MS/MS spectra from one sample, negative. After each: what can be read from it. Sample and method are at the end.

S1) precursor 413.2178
59.0137=1000 <C2H3O2->
71.0138=59 <C3H3O2->
85.0295=57 <C4H5O2->
113.0244=56 <C5H5O3->
173.0451=41
191.0558=72 <C7H11O6->
284.0316=49
371.2063=42
Assignment: Ion C21H33O8-, likely [M-H]- of C21H34O8; structure open. Confidence 0.96. Energy setting: 27.5.
Structure candidates for C21H34O8 [M-H]-, most likely first: CC(=O)OC1C(OC(C)CCC2C(C)=CC(=O)CC2(C)C)OC(CO)C(O)C1O (in silico), p=0.10; not listed, p=0.90

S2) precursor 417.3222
59.0138=1000 <C2H3O2->
Assignment: Ion formula C23H45O6-; adduct and structure open. Confidence 0.98. Energy setting: 27.5.

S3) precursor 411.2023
59.0138=1000 <C2H3O2->
71.0138=220 <C3H3O2->
73.0295=291 <C3H5O2->
83.0138=73 <C4H3O2->
85.0296=42 <C4H5O2->
89.0245=86 <C3H5O3->
101.0244=281 <C4H5O3->
113.0245=115 <C5H5O3->
137.0970=79 <C9H13O->
161.0455=58 <C6H9O5->
Assignment: Ion C21H31O8-, likely [M-H]- of C21H32O8; structure open. Confidence 0.97. Energy setting: 27.5.
Structure candidates for C21H32O8 [M-H]-, most likely first: CC(=O)OCC1OC(OC(C)C=CC2C(C)=CC(=O)CC2(C)C)C(O)C(O)C1O, p=0.29; CC(=O)OC1C(OC(C)C=CC2C(C)=CC(=O)CC2(C)C)OC(CO)C(O)C1O (in silico), p=0.03; not listed, p=0.68

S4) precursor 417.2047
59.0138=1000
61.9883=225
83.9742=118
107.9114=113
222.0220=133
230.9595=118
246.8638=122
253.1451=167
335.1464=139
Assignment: No confident match or formula. Energy setting: 27.5.

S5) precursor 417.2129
59.0138=511 <C2H3O2->
61.9881=26
71.0138=223 <C3H3O2->
72.9930=25 <C2HO3->
73.0294=65 <C3H5O2->
78.9591=31
83.0137=32 <C4H3O2->
85.0295=90 <C4H5O2->
89.0245=146 <C3H5O3->
93.0345=36 <C6H5O->
95.0138=23 <C5H3O2->
101.0244=149 <C4H5O3->
113.0245=95 <C5H5O3->
119.0347=45 <C4H7O4->
173.0454=88 <C7H9O5->
191.0560=60 <C7H11O6->
237.1492=26
417.2125=1000 <C20H33O9- precursor>
Assignment: Ion C20H33O9-, likely [M-H]- of C20H34O9; structure open. Confidence 0.95. Energy setting: 27.5.

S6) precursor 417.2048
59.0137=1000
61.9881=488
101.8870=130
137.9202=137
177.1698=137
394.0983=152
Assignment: Unknown. Energy setting: 27.5.

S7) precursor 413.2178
59.0137=1000 <C2H3O2->
71.0138=59 <C3H3O2->
85.0295=57 <C4H5O2->
113.0244=56 <C5H5O3->
173.0451=41
191.0558=72 <C7H11O6->
284.0316=49
371.2063=42
Assignment: Ion C21H33O8-, likely [M-H]- of C21H34O8; structure open. Confidence 0.96. Energy setting: 27.5.
Structure candidates for C21H34O8 [M-H]-, most likely first: CC(=O)OC1C(OC(C)CCC2C(C)=CC(=O)CC2(C)C)OC(CO)C(O)C1O (in silico), p=0.10; not listed, p=0.90

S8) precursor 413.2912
59.0138=1000 <C2H3O2->
Assignment: Ion formula C23H41O6-; adduct and structure open. Confidence 0.98. Energy setting: 27.5.

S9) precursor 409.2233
71.0139=562 <C3H3O2->
115.0038=1000 <C4H3O4->
293.2123=81 <C18H29O3- (C4H4O4 lost)>
311.2226=98
321.2436=61 <C20H33O3- (C2O4 lost)>
347.2230=62 <C21H31O4- (CH2O3 lost)>
365.2332=183
409.2231=359 <C22H33O7- precursor>
Assignment: Ion C22H33O7-, likely [M-H]- of C22H34O7; structure open. Confidence 0.98. Energy setting: 27.5.

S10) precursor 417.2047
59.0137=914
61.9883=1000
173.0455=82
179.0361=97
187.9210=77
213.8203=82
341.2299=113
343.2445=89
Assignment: Unassigned. Energy setting: 27.5.

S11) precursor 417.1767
59.0138=100 <C2H3O2->
67.0189=49 <C4H3O->
93.0346=277 <C6H5O->
111.0452=58 <C6H7O2->
137.0245=55 <C7H5O3->
139.1130=60 <C9H15O->
155.0349=53 <C7H7O4->
173.0455=1000 <C7H9O5->
183.1027=79 <C10H15O3->
243.1236=273 <C12H19O5- (C7H10O5 lost)>
299.0563=45
327.0509=195
417.1761=294 <C19H29O10- precursor>
Assignment: Ion formula C19H29O10-; adduct and structure open. Confidence 0.93. Energy setting: 27.5.

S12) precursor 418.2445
59.0138=1000 <C2H3O2->
358.2233=81
Assignment: Tentative composition C20H36NO8-. Confidence 0.82. Energy setting: 27.5.

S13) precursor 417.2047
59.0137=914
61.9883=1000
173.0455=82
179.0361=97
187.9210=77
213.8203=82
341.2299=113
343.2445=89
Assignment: No annotation. Energy setting: 27.5.

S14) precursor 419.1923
59.0137=1000 <C2H3O2->
173.0453=65 <C7H9O5->
191.0559=45 <C7H11O6->
Assignment: Ion formula C19H31O10-; adduct and structure open. Confidence 1.00. Energy setting: 27.5.

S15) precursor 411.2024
59.0138=1000 <C2H3O2->
71.0138=122 <C3H3O2->
73.0295=43 <C3H5O2->
89.0245=49 <C3H5O3->
101.0245=71 <C4H5O3->
113.0245=90 <C5H5O3->
Assignment: Ion C21H31O8-, likely [M-H]- of C21H32O8; structure open. Confidence 0.97. Energy setting: 27.5.
Structure candidates for C21H32O8 [M-H]-, most likely first: CC(=O)OCC1OC(OC(C)C=CC2C(C)=CC(=O)CC2(C)C)C(O)C(O)C1O, p=0.29; CC(=O)OC1C(OC(C)C=CC2C(C)=CC(=O)CC2(C)C)OC(CO)C(O)C1O (in silico), p=0.03; not listed, p=0.68

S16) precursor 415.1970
59.0138=1000 <C2H3O2->
71.0138=403 <C3H3O2->
73.0295=44 <C3H5O2->
85.0295=94 <C4H5O2->
89.0244=446 <C3H5O3->
101.0243=194 <C4H5O3->
113.0244=169 <C5H5O3->
119.0349=188 <C4H7O4->
147.1178=40 <C11H15->
161.0456=42 <C6H9O5->
173.0454=67 <C7H9O5->
173.1334=67 <C13H17->
179.0556=84
191.0564=53 <C7H11O6->
Assignment: Ion C20H31O9-, likely [M-H]- of C20H32O9; structure open. Confidence 0.96. Energy setting: 27.5.

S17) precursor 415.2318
74.9911=64 <C2H3OS->
77.0067=744 <C2H5OS->
337.2173=1000 <C23H29O2- (C2H6OS lost)>
338.2209=118
415.2314=196 <C25H35O3S- precursor>
Assignment: Ion formula C25H35O3S-; adduct and structure open. Confidence 0.92. Energy setting: 27.5.

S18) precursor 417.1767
59.0138=584 <C2H3O2->
61.9883=146
71.0138=116 <C3H3O2->
73.0294=96 <C3H5O2->
85.0295=71 <C4H5O2->
93.0346=310 <C6H5O->
101.0245=84 <C4H5O3->
111.0451=53 <C6H7O2->
121.0296=382 <C7H5O2->
137.0245=56 <C7H5O3->
155.0351=58 <C7H7O4->
157.0869=79 <C8H13O3->
173.0455=1000 <C7H9O5->
181.1234=118 <C11H17O2->
191.0560=79 <C7H11O6->
199.1339=178 <C11H19O3->
243.1237=249 <C12H19O5- (C7H10O5 lost)>
417.1763=546 <C19H29O10- precursor>
Assignment: Ion formula C19H29O10-; adduct and structure open. Confidence 0.93. Energy setting: 27.5.

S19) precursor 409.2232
59.0138=76 <C2H3O2->
61.9884=65
71.0138=1000 <C3H3O2->
81.0347=112 <C5H5O->
110.0375=71
115.0037=854 <C4H3O4->
139.1127=120 <C9H15O->
181.1239=107 <C11H17O2->
183.1030=58 <C10H15O3->
249.1491=180
267.1615=86 <C15H23O4- (C7H10O3 lost)>
291.1989=68
293.2125=204 <C18H29O3- (C4H4O4 lost)>
311.2229=354 <C18H31O4- (C4H2O3 lost)>
321.2437=433 <C20H33O3- (C2O4 lost)>
347.2253=71
365.2335=153 <C21H33O5- (CO2 lost)>
409.2254=863 <C22H33O7- precursor>
Assignment: Ion formula C22H33O7-; adduct and structure open. Confidence 0.99. Energy setting: 27.5.

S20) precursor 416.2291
59.0138=1000 <C2H3O2->
61.9883=462
356.2077=215
Assignment: Ion formula C20H34NO8-; adduct and structure open. Confidence 0.92. Energy setting: 27.5.

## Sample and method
Species named by the depositors: Broussonetia papyrifera
MS platform: Q Exactive
Study: Reference metabolome of Broussonetia papyrifera, several tissues, redundant spectra removed
